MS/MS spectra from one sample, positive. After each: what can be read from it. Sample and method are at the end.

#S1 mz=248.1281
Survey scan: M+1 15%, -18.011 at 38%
s over 30% at m/z 80.0501 [C5H6N+], 108.0448 [C6H6NO+], 121.0287 [C7H5O2+], 149.0596 [C9H9O2+], 248.1283 [C14H18NO3+ (precursor)].
m 10 to 30% at m/z 62.9001, 80.0619, 92.1036, 104.9923, 107.0117, 119.8965, 176.8965, 178.8817, 183.8021, 202.0866 [C12H12NO2+], 227.9092.
Annotation: Ion formula C14H18NO3+; adduct and structure open. Estimated probability 0.99. It comes off at 36 s. CE 30.

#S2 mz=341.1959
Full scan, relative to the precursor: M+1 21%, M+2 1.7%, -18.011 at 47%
s over 30% at m/z 107.0495 [C7H7O+], 149.0597 [C9H9O2+], 163.1116 [C11H15O+], 267.1224 [C14H19O5+].
m 10 to 30% at m/z 71.0499 [C4H7O+], 83.0498 [C5H7O+], 101.0601 [C5H9O2+], 119.0705 [C5H11O3+], 323.1857 [C18H27O5+].
w up to 10% at m/z 57.0706, 159.0807, 161.0811 [C7H13O4+], 205.1229, 285.1328.
Annotation: Ion formula C18H29O6+; adduct and structure open. Estimated probability 1.00. It comes off at 45 s. CE 30.

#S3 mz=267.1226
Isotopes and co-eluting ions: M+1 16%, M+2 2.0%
s over 30% at m/z 107.0495 [C7H7O+], 267.1224 [C14H19O5+ (precursor)].
m 10 to 30% at m/z 71.0499 [C4H7O+], 83.0498 [C5H7O+], 101.0601 [C5H9O2+], 140.9947, 168.9895.
w up to 10% at m/z 98.9847, 121.0650, 149.0597, 159.0803 [C11H11O+], 161.0807 [C7H13O4+].
Annotation: Ion formula C14H19O5+; adduct and structure open. Estimated probability 0.99. It comes off at 46 s. CE 30.

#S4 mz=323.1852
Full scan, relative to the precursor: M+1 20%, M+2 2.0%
s over 30% at m/z 163.1116 [C11H15O+], 323.1880 [C18H27O5+ (precursor)].
m 10 to 30% at m/z 83.0498 [C5H7O+], 109.0287 [C6H5O2+], 127.0393 [C6H7O3+], 149.0600 [C9H9O2+], 161.0807 [C7H13O4+], 267.1228 [C14H19O5+].
w up to 10% at m/z 57.0709 [C4H9+], 71.0498 [C4H7O+], 92.1029, 98.9848, 101.0602 [C5H9O2+], 104.9929, 107.0497 [C7H7O+], 159.0803, 207.0054.
Annotation: Best ion formula, uncertain: C18H27O5+. Estimated probability 0.60. It comes off at 46 s. CE 30.

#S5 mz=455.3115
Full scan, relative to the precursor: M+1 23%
s over 30% at m/z 59.0614 [C2H7N2+].
m 10 to 30% at m/z 204.7934, 271.9643, 446.0843.
Annotation: Ion formula C24H43N2O6+; adduct and structure open. Another ion of the same compound would help confirm this. Estimated probability 0.97. It comes off at 46 s. CE 30.

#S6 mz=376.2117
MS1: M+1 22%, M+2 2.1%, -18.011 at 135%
s over 30% at m/z 135.0804 [C9H11O+], 191.1067 [C12H15O2+], 209.1176 [C12H17O3+], 376.2127 [C21H30NO5+ (precursor)].
m 10 to 30% at m/z 260.2938, 286.1823.
Annotation: Ion formula C21H30NO5+; adduct and structure open. Estimated probability 0.99. It comes off at 49 s. CE 30.

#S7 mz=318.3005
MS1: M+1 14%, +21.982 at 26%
s over 30% at m/z 256.2639 [C16H34NO+], 318.3008 [C18H40NO3+ (precursor)].
m 10 to 30% at m/z 92.1035, 223.8533.
Annotation: Ion formula C18H40NO3+; adduct and structure open. Estimated probability 1.00. It comes off at 54 s. CE 30.

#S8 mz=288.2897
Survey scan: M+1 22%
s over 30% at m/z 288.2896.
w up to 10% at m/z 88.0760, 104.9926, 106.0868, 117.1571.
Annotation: Ion formula C17H38NO2+; adduct and structure open. Estimated probability 1.00. It comes off at 70 s. CE 30.

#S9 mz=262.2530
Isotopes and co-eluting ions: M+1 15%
s over 30% at m/z 262.2529 [C18H32N+ (precursor)].
m 10 to 30% at m/z 94.0656 [C6H8N+].
w up to 10% at m/z 80.0501 [C5H6N+], 160.0451, 220.7594, 248.0385.
Annotation: Ion formula C18H32N+; adduct and structure open. Estimated probability 0.94. It comes off at 72 s. CE 30.
Candidates, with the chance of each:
- N-dodecylaniline, CCCCCCCCCCCCNc1ccccc1 as [M+H]+: 0.14
- 1-dodecyl-2-methylpyridin-1-ium, CCCCCCCCCCCC[n+]1ccccc1C as [M]+: 0.04
- 1-dodecyl-4-methylpyridin-1-ium, CCCCCCCCCCCC[n+]1ccc(C)cc1 as [M]+: 0.04
- other: 0.78

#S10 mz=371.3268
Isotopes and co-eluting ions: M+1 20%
s over 30% at m/z 268.2632 [C17H34NO+].
w up to 10% at m/z 59.0612 [C2H7N2+], 91.0580, 92.0481, 183.9087, 268.3093, 285.0109.
Annotation: Ion formula C21H43N2O3+; adduct and structure open. Estimated probability 1.00. It comes off at 77 s. CE 30.

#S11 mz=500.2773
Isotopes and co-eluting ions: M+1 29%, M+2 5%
s over 30% at m/z 92.1011, 100.0126, 274.0736, 359.2580 [C23H35O3+], 472.6978.
Annotation: Lipid: LPE 20:5 (C25H42NO7P, [M+H]+). It comes off at 81 s. CE 30.

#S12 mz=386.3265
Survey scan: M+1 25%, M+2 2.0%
s over 30% at m/z 85.0291 [C4H5O2+], 386.3257 [C22H44NO4+ (precursor)].
m 10 to 30% at m/z 60.0816 [C3H10N+], 92.1039.
w up to 10% at m/z 50.9519, 70.0340.
Annotation: Ion formula C22H44NO4+; adduct and structure open. Estimated probability 0.98. It comes off at 84 s. CE 30.

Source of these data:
Species: Homo sapiens
MS platform: Thermo Q Exactive Orbitrap
Run details: extract: MeOH:MeCN:H2O (5:3:2); method: lipidomics, positive mode; material: cultured CD34+-derived reticulocytes
Project: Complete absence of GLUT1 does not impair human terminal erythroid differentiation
